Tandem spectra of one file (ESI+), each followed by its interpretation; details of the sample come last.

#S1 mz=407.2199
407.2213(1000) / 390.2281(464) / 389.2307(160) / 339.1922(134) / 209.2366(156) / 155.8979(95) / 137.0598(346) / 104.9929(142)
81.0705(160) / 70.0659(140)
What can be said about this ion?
Not annotated. CE 27.5.

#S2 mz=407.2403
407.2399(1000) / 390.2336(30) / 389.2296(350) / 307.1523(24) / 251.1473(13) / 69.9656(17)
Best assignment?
Likely formula C21H36O6 ([M+Na]+, ion C21H36NaO6+). (p = 0.95). CE 27.5.
Assigned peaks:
  407.2399 precursor
  389.2296 C21H34NaO5+
  307.1523 C15H24NaO5+

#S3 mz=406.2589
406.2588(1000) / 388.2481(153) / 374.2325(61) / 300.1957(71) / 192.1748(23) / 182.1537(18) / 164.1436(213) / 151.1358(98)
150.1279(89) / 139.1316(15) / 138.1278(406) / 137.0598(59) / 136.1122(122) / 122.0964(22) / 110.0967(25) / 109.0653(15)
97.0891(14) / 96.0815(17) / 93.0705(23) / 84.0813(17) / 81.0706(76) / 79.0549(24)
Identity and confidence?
Likely formula C23H35NO5 ([M+H]+, ion C23H36NO5+). (p = 0.94). CE 27.5.
Assigned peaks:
  406.2588 precursor
  388.2481 C23H34NO4+
  374.2325 C22H32NO4+
  300.1957 C19H26NO2+
  192.1748 C13H22N+
  182.1537 C11H20NO+
  164.1436 C11H18N+
  150.1279 C10H16N+
  138.1278 C9H16N+
  137.0598 C8H9O2+
  136.1122 C9H14N+
  122.0964 C8H12N+
  110.0967 C7H12N+
  96.0815 C6H10N+
  93.0705 C7H9+
  84.0813 C5H10N+
  81.0706 C6H9+
  79.0549 C6H7+

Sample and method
Study organism: Stemona japonica
Instrument: Q Exactive
Title: Reference metabolome of Stemona japonica, several tissues, redundant spectra removed
